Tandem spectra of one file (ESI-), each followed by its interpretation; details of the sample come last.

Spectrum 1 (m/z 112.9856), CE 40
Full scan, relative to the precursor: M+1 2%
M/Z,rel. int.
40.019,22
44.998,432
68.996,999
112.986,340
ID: Ion formula C2F3O2-; adduct and structure open. Class: Carboxylic acids and derivatives. May be an in-source fragment. (p = 1.00). Retention time: 2.2 min.
Peaks:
  68.996 CF3- (CO2 lost)
  112.986 C2F3O2- precursor

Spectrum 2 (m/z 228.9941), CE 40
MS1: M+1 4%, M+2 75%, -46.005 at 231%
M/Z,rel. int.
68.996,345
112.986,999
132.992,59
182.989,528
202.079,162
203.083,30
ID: Ion formula C4H3F6O4-; adduct and structure open. Class: Organooxygen compounds. (p = 0.98). Retention time: 2.3 min.
Peaks:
  68.996 CF3-
  112.986 C2F3O2-
  132.992 C2HF4O2- (C2H2F2O2 lost)
  182.989 C3HF6O2- (CH2O2 lost)

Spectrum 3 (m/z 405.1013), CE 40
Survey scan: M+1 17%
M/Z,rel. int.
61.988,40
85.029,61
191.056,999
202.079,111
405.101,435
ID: Ion formula C14H22NaO12-; adduct and structure open. This ion alone may not settle the call. (p = 0.98). Retention time: 2.3 min.
Peaks:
  85.029 C4H5O2-
  191.056 C7H11O6-
  405.101 C14H22NaO12- precursor

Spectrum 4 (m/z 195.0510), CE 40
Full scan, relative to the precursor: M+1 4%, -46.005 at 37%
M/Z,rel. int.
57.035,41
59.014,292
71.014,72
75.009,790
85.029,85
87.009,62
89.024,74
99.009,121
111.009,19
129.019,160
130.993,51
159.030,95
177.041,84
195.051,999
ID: [M-H]- of C6H12O7. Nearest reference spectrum Gluconic acid, O=C(O)C(O)C(O)C(O)C(O)CO; the fit is partial, so an isomer is as likely. Compound class: Organic oxygen compounds / Organooxygen compounds. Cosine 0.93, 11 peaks. Retention time: 2.2 min.
Peaks:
  57.035 C3H5O-
  59.014 C2H3O2-
  71.014 C3H3O2-
  75.009 C2H3O3-
  85.029 C4H5O2-
  87.009 C3H3O3-
  89.024 C3H5O3-
  99.009 C4H3O3- (C2H8O4 lost)
  129.019 C5H5O4- (CH6O3 lost)
  159.030 C6H7O5- (2 H2O lost)
  177.041 C6H9O6- (H2O lost)
  195.051 C6H11O7- precursor

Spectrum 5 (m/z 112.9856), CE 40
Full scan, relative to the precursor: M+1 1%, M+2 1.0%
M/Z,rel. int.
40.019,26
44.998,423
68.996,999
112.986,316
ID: Ion formula C2F3O2-; adduct and structure open. Class: Carboxylic acids and derivatives. May be an in-source fragment. (p = 0.98). Retention time: 2.1 min.
Peaks:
  68.996 CF3- (CO2 lost)
  112.986 C2F3O2- precursor

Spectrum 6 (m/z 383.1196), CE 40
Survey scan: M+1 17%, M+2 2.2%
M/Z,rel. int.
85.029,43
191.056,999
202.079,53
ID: Ion formula C14H23O12-; adduct and structure open. Class: Organooxygen compounds. (p = 1.00). Retention time: 2.2 min.
Peaks:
  85.029 C4H5O2-
  191.056 C7H11O6-

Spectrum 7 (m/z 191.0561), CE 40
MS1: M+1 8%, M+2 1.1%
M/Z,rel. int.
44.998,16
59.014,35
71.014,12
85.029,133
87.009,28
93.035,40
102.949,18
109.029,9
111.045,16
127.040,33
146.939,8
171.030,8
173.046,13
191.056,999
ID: [M-H]- of Quinic acid (C7H12O6); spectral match. O=C(O)C1(O)CC(O)C(O)C(O)C1. (Organooxygen compounds). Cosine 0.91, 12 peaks. Possibly an in-source product of scan 3. Retention time: 2.2 min.
Peaks:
  44.998 CHO2-
  59.014 C2H3O2- acetate or sugar cross-ring ion
  71.014 C3H3O2-
  85.029 C4H5O2-
  87.009 C3H3O3-
  93.035 C6H5O- (CH6O5 lost)
  109.029 C6H5O2- (CH6O4 lost)
  111.045 C6H7O2- (CH4O4 lost)
  127.040 C6H7O3- (CH2O2 + H2O lost)
  173.046 C7H9O5- (H2O lost)
  191.056 C7H11O6- precursor

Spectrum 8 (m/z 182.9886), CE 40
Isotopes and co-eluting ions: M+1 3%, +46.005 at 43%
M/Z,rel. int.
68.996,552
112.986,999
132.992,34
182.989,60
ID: Ion formula C3HF6O2-; adduct and structure open. (p = 0.95). Retention time: 2.2 min.
Peaks:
  68.996 CF3-
  112.986 C2F3O2- (CHF3 lost)
  182.989 C3HF6O2- precursor

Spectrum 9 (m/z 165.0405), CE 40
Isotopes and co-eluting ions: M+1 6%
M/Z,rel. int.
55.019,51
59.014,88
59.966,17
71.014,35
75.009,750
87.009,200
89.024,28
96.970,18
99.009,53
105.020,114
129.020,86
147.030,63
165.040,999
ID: Ion formula C5H9O6-; adduct and structure open. Class: Organooxygen compounds. (p = 1.00). Retention time: 2.2 min.
Peaks:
  55.019 C3H3O-
  59.014 C2H3O2-
  71.014 C3H3O2- (C2H6O4 lost)
  75.009 C2H3O3- (C3H6O3 lost)
  87.009 C3H3O3- (C2H6O3 lost)
  99.009 C4H3O3- (CH6O3 lost)
  105.020 C3H5O4- (C2H4O2 lost)
  129.020 C5H5O4- (2 H2O lost)
  147.030 C5H7O5- (H2O lost)
  165.040 C5H9O6- precursor

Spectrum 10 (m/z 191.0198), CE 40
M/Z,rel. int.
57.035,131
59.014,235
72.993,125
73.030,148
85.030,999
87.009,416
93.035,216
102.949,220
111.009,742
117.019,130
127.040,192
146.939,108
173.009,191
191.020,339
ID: C6H7O7-; most likely C6H8O7 as [M-H]-. No structure assigned. (p = 0.95). Retention time: 2.3 min.
Chance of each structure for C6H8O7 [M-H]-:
  Citric acid, O=C(O)CC(O)(CC(=O)O)C(=O)O: 21%
  galactaro-1,5-lactone, O=C1OC(C(=O)O)C(O)C(O)C1O: 21%
  Glucaro-1,4-lactone, O=C1OC(C(O)C(=O)O)C(O)C1O: 18%
  2,3,4,5-tetrahydroxy-6-oxohex-2-enoic acid, O=CC(O)C(O)C(O)=C(O)C(=O)O: 7%
  other: 33%
Peaks:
  57.035 C3H5O-
  59.014 C2H3O2-
  72.993 C2HO3-
  73.030 C3H5O2-
  85.030 C4H5O2-
  87.009 C3H3O3-
  111.009 C5H3O3- (CH4O4 lost)
  117.019 C4H5O4- (C2H2O3 lost)
  173.009 C6H5O6- (H2O lost)
  191.020 C6H7O7- precursor

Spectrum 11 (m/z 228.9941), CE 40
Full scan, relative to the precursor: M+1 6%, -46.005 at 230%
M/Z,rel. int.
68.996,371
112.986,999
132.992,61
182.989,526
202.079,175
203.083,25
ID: Ion formula C4H3F6O4-; adduct and structure open. (p = 0.98). Retention time: 2.1 min.
Peaks:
  68.996 CF3-
  112.986 C2F3O2-
  132.992 C2HF4O2- (C2H2F2O2 lost)
  182.989 C3HF6O2- (CH2O2 lost)

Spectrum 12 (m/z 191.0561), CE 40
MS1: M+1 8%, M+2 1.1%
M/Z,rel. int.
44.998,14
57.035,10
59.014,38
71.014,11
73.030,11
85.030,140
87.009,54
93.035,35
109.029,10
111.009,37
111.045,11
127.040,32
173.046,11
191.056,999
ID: Neutral formula C7H12O6 ([M-H]-); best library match Quinic acid, SMILES O=C(O)C1(O)CC(O)C(O)C(O)C1. Retention time: 2.1 min.
Peaks:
  57.035 C3H5O-
  59.014 C2H3O2- acetate or sugar cross-ring ion
  71.014 C3H3O2-
  73.030 C3H5O2-
  85.030 C4H5O2-
  87.009 C3H3O3-
  93.035 C6H5O- (CH6O5 lost)
  109.029 C6H5O2- (CH6O4 lost)
  111.045 C6H7O2- (CH4O4 lost)
  127.040 C6H7O3- (CH2O2 + H2O lost)
  173.046 C7H9O5- (H2O lost)
  191.056 C7H11O6- precursor

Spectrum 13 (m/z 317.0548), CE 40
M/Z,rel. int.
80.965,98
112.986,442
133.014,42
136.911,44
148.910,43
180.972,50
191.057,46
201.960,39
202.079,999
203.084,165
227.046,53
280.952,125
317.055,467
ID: Unknown. Retention time: 2.2 min.

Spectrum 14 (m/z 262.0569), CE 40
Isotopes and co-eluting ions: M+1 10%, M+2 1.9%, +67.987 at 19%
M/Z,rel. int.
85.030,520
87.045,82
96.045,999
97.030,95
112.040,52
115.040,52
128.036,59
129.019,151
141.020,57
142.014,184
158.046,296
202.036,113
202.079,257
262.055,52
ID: Ion formula C9H12NO8-; adduct and structure open. (p = 0.99). Retention time: 2.2 min.
Peaks:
  85.030 C4H5O2-
  87.045 C4H7O2-
  96.045 C5H6NO-
  97.030 C5H5O2-
  112.040 C5H6NO2-
  115.040 C5H7O3-
  128.036 C5H6NO3-
  129.019 C5H5O4-
  141.020 C6H5O4-
  142.014 C5H4NO4-
  158.046 C6H8NO4-
  202.036 C7H8NO6- (C2H4O2 lost)
  262.055 C9H12NO8- precursor

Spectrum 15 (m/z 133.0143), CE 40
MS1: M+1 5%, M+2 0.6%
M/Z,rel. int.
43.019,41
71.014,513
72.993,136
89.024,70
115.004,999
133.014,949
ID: Neutral formula C4H6O5 ([M-H]-); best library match Malic acid, SMILES C(O)(CC(=O)O)C(=O)O. Retention time: 2.3 min.
Peaks:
  43.019 C2H3O- (C2H2O4 lost)
  71.014 C3H3O2- (CH2O3 lost)
  72.993 C2HO3- (C2H4O2 lost)
  89.024 C3H5O3- (CO2 lost)
  115.004 C4H3O4- (H2O lost)
  133.014 C4H5O5- precursor

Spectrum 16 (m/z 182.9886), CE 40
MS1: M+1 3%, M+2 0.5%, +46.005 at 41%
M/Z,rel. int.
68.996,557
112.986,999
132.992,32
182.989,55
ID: Ion formula C3HF6O2-; adduct and structure open. (p = 0.97). Retention time: 2.2 min.
Peaks:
  68.996 CF3-
  112.986 C2F3O2- (CHF3 lost)
  182.989 C3HF6O2- precursor

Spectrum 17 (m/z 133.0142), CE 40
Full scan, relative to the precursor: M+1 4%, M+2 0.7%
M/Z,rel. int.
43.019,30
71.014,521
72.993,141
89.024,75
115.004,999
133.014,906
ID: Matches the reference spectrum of Malic acid. Formula C4H6O5, ion [M-H]-, structure O=C(O)CC(O)C(=O)O. Compound class: Organic acids and derivatives / Hydroxy acids and derivatives. Retention time: 2.3 min.
Peaks:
  43.019 C2H3O- (C2H2O4 lost)
  71.014 C3H3O2- (CH2O3 lost)
  72.993 C2HO3- (C2H4O2 lost)
  89.024 C3H5O3- (CO2 lost)
  115.004 C4H3O4- (H2O lost)
  133.014 C4H5O5- precursor

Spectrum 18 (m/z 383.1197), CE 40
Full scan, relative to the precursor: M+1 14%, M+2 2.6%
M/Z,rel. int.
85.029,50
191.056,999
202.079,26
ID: Ion formula C14H23O12-; adduct and structure open. (p = 1.00). Retention time: 2.2 min.
Peaks:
  85.029 C4H5O2-
  191.056 C7H11O6-

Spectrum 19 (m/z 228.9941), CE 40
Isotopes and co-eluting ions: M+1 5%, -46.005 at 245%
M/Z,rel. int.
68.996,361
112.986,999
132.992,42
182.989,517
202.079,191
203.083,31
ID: Ion formula C4H3F6O4-; adduct and structure open. Class: Organooxygen compounds. (p = 0.98). Retention time: 2.2 min.
Peaks:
  68.996 CF3-
  112.986 C2F3O2-
  132.992 C2HF4O2- (C2H2F2O2 lost)
  182.989 C3HF6O2- (CH2O2 lost)

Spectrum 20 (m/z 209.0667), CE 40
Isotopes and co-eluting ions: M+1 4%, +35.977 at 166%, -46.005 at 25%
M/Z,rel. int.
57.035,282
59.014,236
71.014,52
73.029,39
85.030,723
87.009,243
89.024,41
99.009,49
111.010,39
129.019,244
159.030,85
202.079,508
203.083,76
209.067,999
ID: Ion formula C7H13O7-; adduct and structure open. (p = 1.00). Retention time: 2.1 min.
Peaks:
  57.035 C3H5O-
  59.014 C2H3O2-
  71.014 C3H3O2-
  73.029 C3H5O2-
  85.030 C4H5O2-
  87.009 C3H3O3-
  89.024 C3H5O3-
  99.009 C4H3O3-
  111.010 C5H3O3- (C2H10O4 lost)
  129.019 C5H5O4- (C2H8O3 lost)
  159.030 C6H7O5- (CH6O2 lost)
  209.067 C7H13O7- precursor

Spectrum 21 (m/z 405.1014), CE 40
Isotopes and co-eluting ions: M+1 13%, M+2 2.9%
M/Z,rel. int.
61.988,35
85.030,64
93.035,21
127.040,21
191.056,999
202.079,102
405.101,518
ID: Ion formula C14H22NaO12-; adduct and structure open. This ion alone may not settle the call. (p = 0.98). Retention time: 2.2 min.
Peaks:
  85.030 C4H5O2-
  191.056 C7H11O6-
  405.101 C14H22NaO12- precursor

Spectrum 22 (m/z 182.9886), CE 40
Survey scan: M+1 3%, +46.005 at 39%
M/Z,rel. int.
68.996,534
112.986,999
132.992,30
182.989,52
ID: Ion formula C3HF6O2-; adduct and structure open. (p = 0.92). Retention time: 2.1 min.
Peaks:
  68.996 CF3-
  112.986 C2F3O2- (CHF3 lost)
  182.989 C3HF6O2- precursor

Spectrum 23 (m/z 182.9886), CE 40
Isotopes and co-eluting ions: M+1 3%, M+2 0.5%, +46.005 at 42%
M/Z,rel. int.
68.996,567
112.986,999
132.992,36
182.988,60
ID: Ion formula C3HF6O2-; adduct and structure open. (p = 0.94). Retention time: 2.3 min.
Peaks:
  68.996 CF3-
  112.986 C2F3O2- (CHF3 lost)
  182.988 C3HF6O2- precursor

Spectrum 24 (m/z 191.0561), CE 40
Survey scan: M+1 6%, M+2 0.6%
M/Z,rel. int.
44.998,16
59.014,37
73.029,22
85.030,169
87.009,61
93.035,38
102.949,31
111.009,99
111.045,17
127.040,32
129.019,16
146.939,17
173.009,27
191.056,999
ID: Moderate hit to Quinic acid, O=C(O)C1(O)CC(O)C(O)C(O)C1; C7H12O6 as [M-H]-. The formula is firmer than the structure. Class: Organic oxygen compounds > Organooxygen compounds. Retention time: 2.3 min.
Peaks:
  59.014 C2H3O2-
  73.029 C3H5O2-
  85.030 C4H5O2-
  87.009 C3H3O3-
  93.035 C6H5O- (CH6O5 lost)
  111.045 C6H7O2- (CH4O4 lost)
  127.040 C6H7O3- (CH2O2 + H2O lost)
  191.056 C7H11O6- precursor

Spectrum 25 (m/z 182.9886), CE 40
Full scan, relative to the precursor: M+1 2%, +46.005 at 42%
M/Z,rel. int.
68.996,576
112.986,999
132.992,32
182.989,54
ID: Ion formula C3HF6O2-; adduct and structure open. (p = 0.92). Retention time: 2.1 min.
Peaks:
  68.996 CF3-
  112.986 C2F3O2- (CHF3 lost)
  182.989 C3HF6O2- precursor

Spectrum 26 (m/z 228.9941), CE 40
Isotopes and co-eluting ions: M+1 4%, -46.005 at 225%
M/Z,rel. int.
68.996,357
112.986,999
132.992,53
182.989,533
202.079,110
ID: Ion formula C4H3F6O4-; adduct and structure open. Class: Organooxygen compounds. (p = 0.99). Retention time: 2.2 min.
Peaks:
  68.996 CF3-
  112.986 C2F3O2-
  132.992 C2HF4O2- (C2H2F2O2 lost)
  182.989 C3HF6O2- (CH2O2 lost)

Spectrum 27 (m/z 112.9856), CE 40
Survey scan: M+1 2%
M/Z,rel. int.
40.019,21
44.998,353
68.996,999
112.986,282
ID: Ion formula C2F3O2-; adduct and structure open. May be an in-source fragment. (p = 0.98). Retention time: 2.3 min.
Peaks:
  68.996 CF3- (CO2 lost)
  112.986 C2F3O2- precursor

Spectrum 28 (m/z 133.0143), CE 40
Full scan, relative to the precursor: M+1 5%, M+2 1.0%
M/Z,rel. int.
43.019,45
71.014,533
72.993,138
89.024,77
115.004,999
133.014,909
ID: Malic acid, C4H6O5, [M-H]-, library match (level 2). SMILES O=C(O)CC(O)C(=O)O. (Organic acids and derivatives > Hydroxy acids and derivatives). Retention time: 2.2 min.
Peaks:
  43.019 C2H3O- (C2H2O4 lost)
  71.014 C3H3O2- (CH2O3 lost)
  72.993 C2HO3- (C2H4O2 lost)
  89.024 C3H5O3- (CO2 lost)
  115.004 C4H3O4- (H2O lost)
  133.014 C4H5O5- precursor

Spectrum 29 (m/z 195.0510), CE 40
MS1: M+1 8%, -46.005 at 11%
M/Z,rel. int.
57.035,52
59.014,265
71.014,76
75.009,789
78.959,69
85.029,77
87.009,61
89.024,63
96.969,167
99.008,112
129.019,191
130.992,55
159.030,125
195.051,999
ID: C6H12O7, [M-H]-: Gluconic acid or an isomer (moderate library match). O=C(O)C(O)C(O)C(O)C(O)CO. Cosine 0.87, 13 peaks. Retention time: 2.3 min.
Peaks:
  57.035 C3H5O-
  59.014 C2H3O2-
  71.014 C3H3O2-
  75.009 C2H3O3-
  85.029 C4H5O2-
  87.009 C3H3O3-
  89.024 C3H5O3-
  99.008 C4H3O3- (C2H8O4 lost)
  129.019 C5H5O4- (CH6O3 lost)
  159.030 C6H7O5- (2 H2O lost)
  195.051 C6H11O7- precursor

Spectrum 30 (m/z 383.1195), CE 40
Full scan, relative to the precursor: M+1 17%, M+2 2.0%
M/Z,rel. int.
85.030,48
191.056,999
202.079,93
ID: Ion formula C14H23O12-; adduct and structure open. (p = 0.94). Retention time: 2.3 min.
Peaks:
  85.030 C4H5O2-
  191.056 C7H11O6-

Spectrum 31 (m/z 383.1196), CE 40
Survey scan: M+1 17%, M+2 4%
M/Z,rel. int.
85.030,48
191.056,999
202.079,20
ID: Ion formula C14H23O12-; adduct and structure open. (p = 1.00). Retention time: 2.1 min.
Peaks:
  85.030 C4H5O2-
  191.056 C7H11O6-

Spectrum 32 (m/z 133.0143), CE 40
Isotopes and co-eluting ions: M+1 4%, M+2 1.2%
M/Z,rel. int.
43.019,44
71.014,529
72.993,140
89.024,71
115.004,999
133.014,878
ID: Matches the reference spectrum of Malic acid. Formula C4H6O5, ion [M-H]-, structure O=C(O)CC(O)C(=O)O. Belongs to Organic acids and derivatives > Hydroxy acids and derivatives. Retention time: 2.1 min.
Peaks:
  43.019 C2H3O- (C2H2O4 lost)
  71.014 C3H3O2- (CH2O3 lost)
  72.993 C2HO3- (C2H4O2 lost)
  89.024 C3H5O3- (CO2 lost)
  115.004 C4H3O4- (H2O lost)
  133.014 C4H5O5- precursor

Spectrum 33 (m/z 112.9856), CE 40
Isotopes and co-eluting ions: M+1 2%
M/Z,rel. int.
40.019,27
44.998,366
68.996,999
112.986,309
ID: Ion formula C2F3O2-; adduct and structure open. Class: Carboxylic acids and derivatives. May be an in-source fragment. (p = 0.98). Retention time: 2.2 min.
Peaks:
  68.996 CF3- (CO2 lost)
  112.986 C2F3O2- precursor

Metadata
Instrument: Thermo Orbitrap Exploris 240
Study design: Gastrolobium bilobum plants were studied to find the biosynthetic pathway leading to fluoroacetate. Plants were grown with or without sodium fluoride or fed 13C-labelled precursors, and different tissues were extracted and analysed by untargeted HILIC LC-MS.
Run type: pooled QC
Sample metadata: treatment factor: No Treatment; tissue factor: Pooled Sample; material: Plant; chromatography: HILIC; Acquity BEH (50 mm length × 2.1 mm i.d. 1.7 µm particle size)
Study: Untargeted analysis of Gastrolobium bilobum
Repository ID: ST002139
